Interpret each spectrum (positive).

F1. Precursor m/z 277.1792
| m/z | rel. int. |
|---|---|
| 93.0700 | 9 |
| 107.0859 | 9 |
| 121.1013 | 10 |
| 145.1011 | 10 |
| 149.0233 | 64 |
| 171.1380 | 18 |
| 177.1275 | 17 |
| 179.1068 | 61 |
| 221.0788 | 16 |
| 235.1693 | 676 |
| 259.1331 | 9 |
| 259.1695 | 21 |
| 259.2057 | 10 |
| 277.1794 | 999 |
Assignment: The ion is C17H25O3+. Estimated probability 0.99. Retention 4.5 min.
Assigned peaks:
277.1794: C17H25O3+ precursor
235.1693: C15H23O2+ loss of C2H2O
179.1068: C11H15O2+ loss of C6H10O
149.0233: C8H5O3+

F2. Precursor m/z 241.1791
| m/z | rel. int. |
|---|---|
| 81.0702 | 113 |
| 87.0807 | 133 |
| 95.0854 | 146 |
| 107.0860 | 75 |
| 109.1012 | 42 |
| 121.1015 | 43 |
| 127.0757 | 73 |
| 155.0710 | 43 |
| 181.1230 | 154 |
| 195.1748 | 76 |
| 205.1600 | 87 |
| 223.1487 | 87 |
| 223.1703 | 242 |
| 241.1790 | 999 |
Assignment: The ion is C14H25O3+. Estimated probability 0.99. Retention 4.7 min.
Assigned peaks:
241.1790: C14H25O3+ precursor
223.1703: C14H23O2+ loss of H2O
205.1600: C14H21O+ loss of 2 H2O
195.1748: C13H23O+ loss of CH2O2
181.1230: C11H17O2+ loss of C3H8O
155.0710: C8H11O3+ loss of C6H14
127.0757: C7H11O2+
121.1015: C9H13+
109.1012: C8H13+
107.0860: C8H11+
95.0854: C7H11+
87.0807: C5H11O+
81.0702: C6H9+

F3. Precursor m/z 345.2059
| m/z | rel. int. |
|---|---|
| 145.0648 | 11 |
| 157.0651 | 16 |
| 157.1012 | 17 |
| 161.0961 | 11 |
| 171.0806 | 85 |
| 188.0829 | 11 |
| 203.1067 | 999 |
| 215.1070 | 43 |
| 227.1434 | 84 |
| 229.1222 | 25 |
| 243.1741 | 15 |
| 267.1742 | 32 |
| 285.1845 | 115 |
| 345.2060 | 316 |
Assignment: Likely formula C21H28O4 ([M+H]+, ion C21H29O4+). Class: Prenol lipids. Estimated probability 0.99. Retention 4.7 min.
Candidates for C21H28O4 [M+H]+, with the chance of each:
Methyl 15-hydroxy-7-oxodehydroabietate, COC(=O)C1(C)CCCC2(C)c3ccc(C(C)(C)O)cc3C(=O)CC12 0.38
COC(=O)C1(C)CCCC2(C)c3cc(OC)c(C(C)=O)cc3CCC12 0.27
COC(=O)C1(C)CCCC2(C)c3cc(O)c(C(C)C)cc3C(=O)CC12 0.05
something else 0.30
Assigned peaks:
345.2060: C21H29O4+ precursor
285.1845: C19H25O2+ loss of C2H4O2
227.1434: C16H19O+
215.1070: C14H15O2+
203.1067: C13H15O2+
171.0806: C12H11O+

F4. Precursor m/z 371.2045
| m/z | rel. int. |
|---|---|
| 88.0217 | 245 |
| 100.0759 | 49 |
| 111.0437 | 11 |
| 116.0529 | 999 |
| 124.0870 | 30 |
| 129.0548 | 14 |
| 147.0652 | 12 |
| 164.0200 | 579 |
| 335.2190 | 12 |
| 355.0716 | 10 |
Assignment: No confident match or formula. Retention 4.7 min.

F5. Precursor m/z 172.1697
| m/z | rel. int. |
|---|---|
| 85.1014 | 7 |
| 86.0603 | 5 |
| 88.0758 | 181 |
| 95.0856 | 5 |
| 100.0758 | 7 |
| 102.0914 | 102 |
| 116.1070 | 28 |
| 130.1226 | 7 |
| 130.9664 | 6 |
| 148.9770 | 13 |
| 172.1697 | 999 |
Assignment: Likely formula C10H21NO ([M+H]+, ion C10H22NO+). Estimated probability 0.98. Retention 4.5 min.
Candidates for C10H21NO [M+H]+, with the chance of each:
Decanamide, CCCCCCCCCC(N)=O 0.12
N,N-Dimethyloctanamide, CCCCCCCC(=O)N(C)C 0.07
something else 0.81
Assigned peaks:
172.1697: C10H22NO+ precursor
116.1070: C6H14NO+ loss of C4H8
102.0914: C5H12NO+ loss of C5H10
88.0758: C4H10NO+ loss of C6H12
85.1014: C6H13+ loss of C4H9NO

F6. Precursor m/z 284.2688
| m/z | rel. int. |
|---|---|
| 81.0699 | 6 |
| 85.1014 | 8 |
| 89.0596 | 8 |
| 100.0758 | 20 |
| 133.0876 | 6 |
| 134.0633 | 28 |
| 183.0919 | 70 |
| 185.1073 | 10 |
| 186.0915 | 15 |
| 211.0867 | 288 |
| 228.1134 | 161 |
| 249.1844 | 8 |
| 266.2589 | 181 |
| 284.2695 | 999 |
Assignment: Not annotated. Retention 4.7 min.

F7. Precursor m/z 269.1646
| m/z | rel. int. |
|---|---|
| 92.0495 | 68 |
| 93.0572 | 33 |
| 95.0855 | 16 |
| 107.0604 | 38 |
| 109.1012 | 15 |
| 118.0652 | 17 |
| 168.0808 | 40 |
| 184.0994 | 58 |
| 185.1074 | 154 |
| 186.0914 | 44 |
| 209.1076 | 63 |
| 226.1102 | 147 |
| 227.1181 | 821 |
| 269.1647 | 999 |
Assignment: Likely formula C17H20N2O ([M+H]+, ion C17H21N2O+). Estimated probability 0.98. Retention 4.7 min.
Candidates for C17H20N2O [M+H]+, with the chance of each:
CC(=O)Nc1ccc(N(c2ccccc2)C(C)C)cc1 (in silico) 0.15
something else 0.85
Assigned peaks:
269.1647: C17H21N2O+ precursor
227.1181: C14H15N2O+ loss of C3H6
226.1102: C14H14N2O+•
209.1076: C14H13N2+ loss of C3H8O
186.0914: C12H12NO+ loss of C5H9N
185.1074: C12H13N2+ loss of C5H8O
168.0808: C12H10N+
107.0604: C6H7N2+
92.0495: C6H6N+

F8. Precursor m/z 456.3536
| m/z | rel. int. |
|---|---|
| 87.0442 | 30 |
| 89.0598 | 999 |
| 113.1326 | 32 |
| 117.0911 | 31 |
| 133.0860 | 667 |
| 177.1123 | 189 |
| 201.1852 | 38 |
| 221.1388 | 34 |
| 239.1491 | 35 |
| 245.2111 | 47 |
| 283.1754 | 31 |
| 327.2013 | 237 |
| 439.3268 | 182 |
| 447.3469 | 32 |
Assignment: Likely formula C22H46O8 ([M+NH4]+, ion C22H50NO8+). Class: Organooxygen compounds. Estimated probability 0.97. Retention 4.8 min.
Candidates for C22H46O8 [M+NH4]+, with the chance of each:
CCCCCCCCOCCOCCOCCOCCOCCOCCOCCO 0.47
CCCCC(CC)COCCOCCOCCOCCOCCOCCOCCO 0.09
something else 0.44
Assigned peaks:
439.3268: C22H47O8+ loss of NH3
327.2013: C14H31O8+
245.2111: C14H29O3+
177.1123: C8H17O4+
133.0860: C6H13O3+
89.0598: C4H9O2+

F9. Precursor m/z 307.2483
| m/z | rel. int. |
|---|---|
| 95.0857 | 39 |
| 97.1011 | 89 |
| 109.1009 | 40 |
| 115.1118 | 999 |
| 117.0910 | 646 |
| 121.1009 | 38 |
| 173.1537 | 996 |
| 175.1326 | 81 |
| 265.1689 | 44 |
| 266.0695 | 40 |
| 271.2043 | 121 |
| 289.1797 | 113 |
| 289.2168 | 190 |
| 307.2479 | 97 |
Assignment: Likely formula C16H34O5 ([M+H]+, ion C16H35O5+). Class: Organooxygen compounds. Estimated probability 0.98. Retention 4.5 min.
Assigned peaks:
307.2479: C16H35O5+ precursor
175.1326: C9H19O3+
173.1537: C10H21O2+
117.0910: C6H13O2+
115.1118: C7H15O+
97.1011: C7H13+

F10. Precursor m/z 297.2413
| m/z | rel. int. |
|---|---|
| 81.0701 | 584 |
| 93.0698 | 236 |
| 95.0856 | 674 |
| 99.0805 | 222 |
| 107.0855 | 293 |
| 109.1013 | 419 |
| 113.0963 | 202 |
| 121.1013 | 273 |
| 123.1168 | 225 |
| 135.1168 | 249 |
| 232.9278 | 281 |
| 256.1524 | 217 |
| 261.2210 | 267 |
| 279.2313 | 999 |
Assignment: The ion is C18H33O3+. Estimated probability 1.00. Retention 4.5 min.
Assigned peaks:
279.2313: C18H31O2+ loss of H2O
261.2210: C18H29O+ loss of 2 H2O
135.1168: C10H15+
123.1168: C9H15+
121.1013: C9H13+
113.0963: C7H13O+
109.1013: C8H13+
107.0855: C8H11+
99.0805: C6H11O+
95.0856: C7H11+
93.0698: C7H9+
81.0701: C6H9+

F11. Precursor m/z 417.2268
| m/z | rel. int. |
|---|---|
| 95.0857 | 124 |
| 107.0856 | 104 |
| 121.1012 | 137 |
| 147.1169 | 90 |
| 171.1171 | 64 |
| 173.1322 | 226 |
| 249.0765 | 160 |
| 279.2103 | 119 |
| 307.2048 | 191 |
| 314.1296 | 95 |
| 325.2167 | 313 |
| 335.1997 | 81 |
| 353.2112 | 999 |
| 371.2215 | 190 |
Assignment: The ion is C24H33O6+. Estimated probability 1.00. Retention 4.5 min.
Assigned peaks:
371.2215: C23H31O4+ loss of CH2O2
353.2112: C23H29O3+ loss of CH2O2 + H2O
335.1997: C23H27O2+ loss of CH6O4
325.2167: C22H29O2+ loss of C2H4O4
307.2048: C22H27O+
279.2103: C21H27+
249.0765: C13H13O5+
173.1322: C13H17+
171.1171: C13H15+
147.1169: C11H15+
121.1012: C9H13+
107.0856: C8H11+
95.0857: C7H11+

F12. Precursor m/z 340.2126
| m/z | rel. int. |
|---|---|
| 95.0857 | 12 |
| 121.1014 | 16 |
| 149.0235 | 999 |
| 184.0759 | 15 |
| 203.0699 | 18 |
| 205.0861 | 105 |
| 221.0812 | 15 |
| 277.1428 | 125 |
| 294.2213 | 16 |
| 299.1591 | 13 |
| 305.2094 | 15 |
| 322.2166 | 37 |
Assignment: Likely formula C18H26O5 ([M+NH4]+, ion C18H30NO5+). Class: Benzene and substituted derivatives. Estimated probability 0.99. Retention 4.6 min.
Assigned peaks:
277.1428: C16H21O4+ loss of C2H9NO
149.0235: C8H5O3+

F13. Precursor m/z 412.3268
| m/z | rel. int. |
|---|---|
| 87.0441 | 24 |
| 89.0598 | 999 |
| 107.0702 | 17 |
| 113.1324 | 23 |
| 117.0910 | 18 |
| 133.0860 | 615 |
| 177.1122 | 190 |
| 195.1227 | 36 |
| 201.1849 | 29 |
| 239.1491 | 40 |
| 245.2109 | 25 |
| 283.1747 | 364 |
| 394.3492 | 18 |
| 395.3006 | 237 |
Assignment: Likely formula C20H42O7 ([M+NH4]+, ion C20H46NO7+). Estimated probability 0.99. Retention 4.8 min.
Candidates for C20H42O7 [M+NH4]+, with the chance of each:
CCCCCCCCOCCOCCOCCOCCOCCOCCO 0.50
something else 0.50
Assigned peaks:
395.3006: C20H43O7+ loss of NH3
283.1747: C12H27O7+
177.1122: C8H17O4+
133.0860: C6H13O3+
89.0598: C4H9O2+

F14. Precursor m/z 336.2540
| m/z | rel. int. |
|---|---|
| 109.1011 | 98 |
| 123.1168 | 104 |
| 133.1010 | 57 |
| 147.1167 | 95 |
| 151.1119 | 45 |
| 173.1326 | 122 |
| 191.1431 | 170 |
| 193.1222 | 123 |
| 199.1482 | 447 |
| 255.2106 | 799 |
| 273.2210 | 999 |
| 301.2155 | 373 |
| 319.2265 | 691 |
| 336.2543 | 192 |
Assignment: The ion is C20H34NO3+. Class: Prenol lipids. Estimated probability 1.00. Retention 4.4 min.
Assigned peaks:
336.2543: C20H34NO3+ precursor
319.2265: C20H31O3+ loss of NH3
301.2155: C20H29O2+ loss of H2O + NH3
273.2210: C19H29O+ loss of CH5NO2
255.2106: C19H27+ loss of CH7NO3
193.1222: C12H17O2+
191.1431: C13H19O+
173.1326: C13H17+
151.1119: C10H15O+
147.1167: C11H15+
133.1010: C10H13+
123.1168: C9H15+
109.1011: C8H13+

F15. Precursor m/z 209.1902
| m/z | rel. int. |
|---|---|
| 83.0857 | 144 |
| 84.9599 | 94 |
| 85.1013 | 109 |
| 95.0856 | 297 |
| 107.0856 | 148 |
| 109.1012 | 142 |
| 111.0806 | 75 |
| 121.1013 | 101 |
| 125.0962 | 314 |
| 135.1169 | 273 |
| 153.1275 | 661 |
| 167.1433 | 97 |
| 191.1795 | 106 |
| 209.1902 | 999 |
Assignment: The ion is C14H25O+. Estimated probability 1.00. Retention 4.7 min.
Candidates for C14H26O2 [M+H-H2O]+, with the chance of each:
2,4,7,9-Tetramethyl-5-decyne-4,7-diol, CC(C)CC(C)(O)C#CC(C)(O)CC(C)C 0.30
something else 0.70
Assigned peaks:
209.1902: C14H25O+ precursor
191.1795: C14H23+ loss of H2O
167.1433: C11H19O+ loss of C3H6
153.1275: C10H17O+ loss of C4H8
135.1169: C10H15+ loss of C4H10O
125.0962: C8H13O+ loss of C6H12
121.1013: C9H13+ loss of C5H12O
111.0806: C7H11O+ loss of C7H14
109.1012: C8H13+
107.0856: C8H11+
95.0856: C7H11+
85.1013: C6H13+
83.0857: C6H11+

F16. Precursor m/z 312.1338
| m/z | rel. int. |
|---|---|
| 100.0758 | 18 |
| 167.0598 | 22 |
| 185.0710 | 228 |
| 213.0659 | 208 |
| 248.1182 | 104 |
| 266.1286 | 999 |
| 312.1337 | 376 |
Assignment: Likely formula C17H17N3O3 ([M+H]+, ion C17H18N3O3+). Estimated probability 1.00. Retention 4.7 min.
Candidates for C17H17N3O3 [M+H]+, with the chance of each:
CC(C)C(NC(=O)c1cc2c(cn1)[nH]c1ccccc12)C(=O)O 0.31
CC(C)C(NC(=O)c1nccc2c1[nH]c1ccccc12)C(=O)O (in silico) 0.09
something else 0.60
Assigned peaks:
312.1337: C17H18N3O3+ precursor
266.1286: C16H16N3O+ loss of CH2O2
248.1182: C16H14N3+ loss of CH2O2 + H2O
213.0659: C12H9N2O2+ loss of C5H9NO
185.0710: C11H9N2O+

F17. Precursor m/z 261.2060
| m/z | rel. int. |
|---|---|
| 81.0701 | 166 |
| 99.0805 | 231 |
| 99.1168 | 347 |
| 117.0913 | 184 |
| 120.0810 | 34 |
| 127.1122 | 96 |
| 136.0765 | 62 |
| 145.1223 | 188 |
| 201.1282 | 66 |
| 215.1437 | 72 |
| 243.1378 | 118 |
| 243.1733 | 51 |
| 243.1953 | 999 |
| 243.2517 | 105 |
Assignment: Likely formula C14H28O4 ([M+H]+, ion C14H29O4+). Class: Fatty Acyls. Estimated probability 0.98. Retention 4.5 min.
Assigned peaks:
243.1953: C14H27O3+ loss of H2O
145.1223: C8H17O2+
127.1122: C8H15O+
117.0913: C6H13O2+
99.1168: C7H15+
99.0805: C6H11O+
81.0701: C6H9+

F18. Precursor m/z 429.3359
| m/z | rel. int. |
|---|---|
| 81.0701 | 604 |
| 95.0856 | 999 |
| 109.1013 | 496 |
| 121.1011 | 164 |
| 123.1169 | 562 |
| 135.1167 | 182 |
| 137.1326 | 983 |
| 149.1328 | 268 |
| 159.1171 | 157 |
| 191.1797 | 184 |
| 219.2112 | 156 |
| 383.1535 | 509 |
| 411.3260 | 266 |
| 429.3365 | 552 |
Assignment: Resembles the [M+H-H2O]+ spectrum of Platanic acid (CC(=O)C1CCC2(C(=O)O)CCC3(C)C(CCC4C5(C)CCC(O)C(C)(C)C5CCC43C)C12, m/z 441.3363); the precursor differs by -C. (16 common, 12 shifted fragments) That gives C28H45O3+. The scaffold is a hypothesis. Retention 4.6 min.
Assigned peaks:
429.3365: C28H45O3+ precursor
411.3260: C28H43O2+ loss of H2O
191.1797: C14H23+
159.1171: C12H15+
149.1328: C11H17+
137.1326: C10H17+
135.1167: C10H15+
123.1169: C9H15+
121.1011: C9H13+
109.1013: C8H13+
95.0856: C7H11+
81.0701: C6H9+

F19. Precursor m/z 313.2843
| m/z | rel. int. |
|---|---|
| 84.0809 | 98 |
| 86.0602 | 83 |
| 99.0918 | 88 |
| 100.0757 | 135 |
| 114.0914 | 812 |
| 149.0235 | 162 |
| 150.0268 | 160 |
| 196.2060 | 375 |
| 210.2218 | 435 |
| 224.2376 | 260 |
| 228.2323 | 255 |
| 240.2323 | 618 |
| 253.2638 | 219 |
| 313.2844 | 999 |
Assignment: The ion is C18H37N2O2+. Estimated probability 0.97. Retention 4.6 min.
Assigned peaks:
313.2844: C18H37N2O2+ precursor
253.2638: C16H33N2+ loss of C2H4O2
240.2323: C15H30NO+ loss of C3H7NO
228.2323: C14H30NO+ loss of C4H7NO
224.2376: C15H30N+ loss of C3H7NO2
210.2218: C14H28N+
196.2060: C13H26N+
114.0914: C6H12NO+
100.0757: C5H10NO+
99.0918: C5H11N2+
86.0602: C4H8NO+
84.0809: C5H10N+

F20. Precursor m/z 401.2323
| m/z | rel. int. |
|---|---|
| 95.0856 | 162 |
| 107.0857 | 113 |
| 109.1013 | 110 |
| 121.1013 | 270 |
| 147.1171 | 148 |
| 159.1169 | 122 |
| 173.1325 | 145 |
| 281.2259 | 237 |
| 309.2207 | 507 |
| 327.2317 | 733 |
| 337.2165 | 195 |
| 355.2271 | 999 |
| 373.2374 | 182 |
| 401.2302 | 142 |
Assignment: The ion is C24H33O5+. Estimated probability 1.00. Retention 4.7 min.
Assigned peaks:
401.2302: C24H33O5+ precursor
373.2374: C23H33O4+ loss of CO
355.2271: C23H31O3+ loss of CH2O2
337.2165: C23H29O2+ loss of CH2O2 + H2O
327.2317: C22H31O2+ loss of C2H2O3
309.2207: C22H29O+ loss of C2H4O4
281.2259: C21H29+
173.1325: C13H17+
159.1169: C12H15+
147.1171: C11H15+
121.1013: C9H13+
109.1013: C8H13+
107.0857: C8H11+
95.0856: C7H11+

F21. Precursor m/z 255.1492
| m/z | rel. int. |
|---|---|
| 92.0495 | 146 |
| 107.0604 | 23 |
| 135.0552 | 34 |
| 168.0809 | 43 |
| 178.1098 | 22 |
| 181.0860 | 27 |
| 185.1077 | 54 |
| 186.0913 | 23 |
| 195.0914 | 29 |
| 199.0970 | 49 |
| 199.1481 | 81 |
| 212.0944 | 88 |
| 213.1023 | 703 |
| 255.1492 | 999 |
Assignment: The ion is C16H19N2O+. Estimated probability 0.99. Retention 4.5 min.
Assigned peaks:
255.1492: C16H19N2O+ precursor
213.1023: C13H13N2O+ loss of C3H6
212.0944: C13H12N2O+•
199.1481: C15H19+ loss of CN2O
195.0914: C13H11N2+ loss of C3H8O
185.1077: C12H13N2+ loss of C4H6O
168.0809: C12H10N+ loss of C4H9NO
135.0552: C7H7N2O+
92.0495: C6H6N+

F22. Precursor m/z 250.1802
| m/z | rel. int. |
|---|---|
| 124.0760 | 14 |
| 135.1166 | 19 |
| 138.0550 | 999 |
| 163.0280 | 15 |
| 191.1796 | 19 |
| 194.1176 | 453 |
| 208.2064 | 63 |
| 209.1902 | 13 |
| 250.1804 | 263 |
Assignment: Likely formula C15H23NO2 ([M+H]+, ion C15H24NO2+). Class: Benzene and substituted derivatives. Estimated probability 0.94. Retention 4.7 min.
Assigned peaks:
250.1804: C15H24NO2+ precursor
194.1176: C11H16NO2+ loss of C4H8
138.0550: C7H8NO2+

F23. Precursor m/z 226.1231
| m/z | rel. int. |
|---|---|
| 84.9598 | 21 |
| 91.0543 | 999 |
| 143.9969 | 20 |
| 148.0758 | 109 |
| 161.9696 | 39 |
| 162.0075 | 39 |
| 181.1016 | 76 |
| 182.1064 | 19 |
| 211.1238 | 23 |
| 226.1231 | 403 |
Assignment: Likely formula C15H15NO ([M+H]+, ion C15H16NO+). Estimated probability 0.99. Retention 4.5 min.
Candidates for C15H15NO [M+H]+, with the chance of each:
N,N-dibenzylformamide, O=CN(Cc1ccccc1)Cc1ccccc1 0.35
N-Benzyl-2-phenylacetamide, O=C(Cc1ccccc1)NCc1ccccc1 0.12
something else 0.53
Assigned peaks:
226.1231: C15H16NO+ precursor
181.1016: C14H13+ loss of CH3NO
148.0758: C9H10NO+ loss of C6H6
91.0543: C7H7+

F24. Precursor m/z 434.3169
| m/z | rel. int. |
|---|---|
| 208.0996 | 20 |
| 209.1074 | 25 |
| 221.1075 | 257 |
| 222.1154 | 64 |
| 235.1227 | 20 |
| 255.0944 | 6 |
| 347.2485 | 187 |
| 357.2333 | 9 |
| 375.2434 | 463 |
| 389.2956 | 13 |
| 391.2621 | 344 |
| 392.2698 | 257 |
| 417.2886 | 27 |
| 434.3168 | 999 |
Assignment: The ion is C28H40N3O+. Estimated probability 0.99. Retention 4.6 min.
Assigned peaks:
434.3168: C28H40N3O+ precursor
417.2886: C28H37N2O+ loss of NH3
392.2698: C25H34N3O+ loss of C3H6
391.2621: C25H33N3O+•
375.2434: C25H31N2O+ loss of C3H9N
347.2485: C24H31N2+ loss of C4H9NO
235.1227: C16H15N2+
222.1154: C15H14N2+•
221.1075: C15H13N2+
209.1074: C14H13N2+

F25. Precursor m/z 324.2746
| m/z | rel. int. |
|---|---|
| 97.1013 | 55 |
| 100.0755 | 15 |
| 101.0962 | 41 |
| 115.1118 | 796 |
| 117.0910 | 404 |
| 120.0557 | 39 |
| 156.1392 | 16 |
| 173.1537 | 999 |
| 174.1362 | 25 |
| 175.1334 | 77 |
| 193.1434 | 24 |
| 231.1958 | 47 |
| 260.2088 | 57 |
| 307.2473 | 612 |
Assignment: Likely formula C16H34O5 ([M+NH4]+, ion C16H38NO5+). Estimated probability 0.99. Retention 4.5 min.
Candidates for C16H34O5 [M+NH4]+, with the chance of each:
CCCCOCC(C)OCC(C)OCC(C)OCC(C)O 0.45
3-[3-[3-(3-butoxypropoxy)propoxy]propoxy]propan-1-ol, CCCCOCCCOCCCOCCCOCCCO 0.16
2-[2-[2-(2-butoxypropoxy)propoxy]propoxy]propan-1-ol, CCCCOC(C)COC(C)COC(C)COC(C)CO 0.04
something else 0.35
Assigned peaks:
307.2473: C16H35O5+ loss of NH3
231.1958: C13H27O3+ loss of C3H11NO2
175.1334: C9H19O3+
173.1537: C10H21O2+
117.0910: C6H13O2+
115.1118: C7H15O+
101.0962: C6H13O+
97.1013: C7H13+

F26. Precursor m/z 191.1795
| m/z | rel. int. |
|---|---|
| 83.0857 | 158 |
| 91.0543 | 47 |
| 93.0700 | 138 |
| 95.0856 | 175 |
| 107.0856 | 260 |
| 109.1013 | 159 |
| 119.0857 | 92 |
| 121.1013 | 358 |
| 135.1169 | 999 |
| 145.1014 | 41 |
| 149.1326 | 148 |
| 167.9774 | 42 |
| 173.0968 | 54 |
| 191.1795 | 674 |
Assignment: The ion is C14H23+. Estimated probability 1.00. Retention 4.7 min.
Assigned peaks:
191.1795: C14H23+ precursor
149.1326: C11H17+ loss of C3H6
135.1169: C10H15+ loss of C4H8
121.1013: C9H13+ loss of C5H10
119.0857: C9H11+ loss of C5H12
109.1013: C8H13+ loss of C6H10
107.0856: C8H11+ loss of C6H12
95.0856: C7H11+ loss of C7H12
93.0700: C7H9+ loss of C7H14
91.0543: C7H7+
83.0857: C6H11+

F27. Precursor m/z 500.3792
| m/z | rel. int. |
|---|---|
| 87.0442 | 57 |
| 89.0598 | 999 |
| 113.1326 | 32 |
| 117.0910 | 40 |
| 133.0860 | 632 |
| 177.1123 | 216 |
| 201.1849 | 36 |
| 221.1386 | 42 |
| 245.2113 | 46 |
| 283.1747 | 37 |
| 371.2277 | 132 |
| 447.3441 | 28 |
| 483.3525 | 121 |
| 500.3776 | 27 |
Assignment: Likely formula C24H50O9 ([M+NH4]+, ion C24H54NO9+). Class: Organooxygen compounds. Estimated probability 1.00. Retention 4.8 min.
Candidates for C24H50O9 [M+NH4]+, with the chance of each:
CCCCCCCCOCCOCCOCCOCCOCCOCCOCCOCCO 0.47
CCCCC(CC)COCCOCCOCCOCCOCCOCCOCCOCCO 0.05
something else 0.48
Assigned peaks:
500.3776: C24H54NO9+ precursor
483.3525: C24H51O9+ loss of NH3
371.2277: C16H35O9+
245.2113: C14H29O3+
221.1386: C10H21O5+
177.1123: C8H17O4+
133.0860: C6H13O3+
89.0598: C4H9O2+
87.0442: C4H7O2+

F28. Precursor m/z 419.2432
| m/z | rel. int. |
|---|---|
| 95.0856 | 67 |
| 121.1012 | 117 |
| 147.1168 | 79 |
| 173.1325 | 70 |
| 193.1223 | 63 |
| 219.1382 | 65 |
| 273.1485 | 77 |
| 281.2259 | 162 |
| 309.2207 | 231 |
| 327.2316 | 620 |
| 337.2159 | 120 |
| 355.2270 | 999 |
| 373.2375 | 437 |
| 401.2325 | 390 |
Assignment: The ion is C24H35O6+. Estimated probability 1.00. Retention 4.7 min.
Assigned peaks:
401.2325: C24H33O5+ loss of H2O
373.2375: C23H33O4+ loss of CH2O2
355.2270: C23H31O3+ loss of CH2O2 + H2O
337.2159: C23H29O2+ loss of CH6O4
327.2316: C22H31O2+ loss of C2H4O4
309.2207: C22H29O+
281.2259: C21H29+
273.1485: C17H21O3+
219.1382: C14H19O2+
193.1223: C12H17O2+
173.1325: C13H17+
147.1168: C11H15+
121.1012: C9H13+
95.0856: C7H11+

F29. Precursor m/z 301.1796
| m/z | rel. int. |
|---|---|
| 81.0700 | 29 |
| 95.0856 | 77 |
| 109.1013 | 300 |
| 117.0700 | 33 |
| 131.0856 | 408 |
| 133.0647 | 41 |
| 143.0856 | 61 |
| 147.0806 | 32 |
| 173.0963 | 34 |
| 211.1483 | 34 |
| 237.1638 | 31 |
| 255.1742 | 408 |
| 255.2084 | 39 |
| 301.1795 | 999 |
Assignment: Likely formula C19H24O3 ([M+H]+, ion C19H25O3+). Class: Prenol lipids. Estimated probability 0.97. Retention 4.8 min.
Candidates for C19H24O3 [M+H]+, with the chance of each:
Angustanoic acid G, CC(=O)c1ccc2c(c1)CCC1C(C)(C(=O)O)CCCC21C 0.49
something else 0.51
Assigned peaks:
301.1795: C19H25O3+ precursor
255.1742: C18H23O+ loss of CH2O2
237.1638: C18H21+ loss of CH2O2 + H2O
211.1483: C16H19+ loss of C3H6O3
173.0963: C12H13O+
147.0806: C10H11O+
143.0856: C11H11+
133.0647: C9H9O+
131.0856: C10H11+
117.0700: C9H9+
109.1013: C8H13+
95.0856: C7H11+
81.0700: C6H9+

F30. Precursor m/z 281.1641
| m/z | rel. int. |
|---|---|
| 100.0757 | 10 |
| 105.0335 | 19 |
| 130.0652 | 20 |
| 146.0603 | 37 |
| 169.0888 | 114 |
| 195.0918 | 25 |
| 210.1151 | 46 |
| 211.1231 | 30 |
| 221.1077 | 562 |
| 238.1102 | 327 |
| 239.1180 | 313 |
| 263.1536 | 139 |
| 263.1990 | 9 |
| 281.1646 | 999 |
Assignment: Likely formula C18H20N2O ([M+H]+, ion C18H21N2O+). Estimated probability 0.96. Retention 4.6 min.
Assigned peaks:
281.1646: C18H21N2O+ precursor
263.1536: C18H19N2+ loss of H2O
239.1180: C15H15N2O+ loss of C3H6
238.1102: C15H14N2O+•
221.1077: C15H13N2+ loss of C3H8O
211.1231: C14H15N2+ loss of C4H6O
195.0918: C13H11N2+ loss of C5H10O
169.0888: C12H11N+•
146.0603: C9H8NO+

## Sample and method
Organism: Amycolatopsis
Acquired on: Q-Exactive
Study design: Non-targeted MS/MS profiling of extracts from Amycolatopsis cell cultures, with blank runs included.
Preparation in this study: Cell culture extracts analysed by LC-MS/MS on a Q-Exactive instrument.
Material: cell culture extract
Method: Q-Exactive LC-MS/MS
Title: Amycolatopsis Extracts
MassIVE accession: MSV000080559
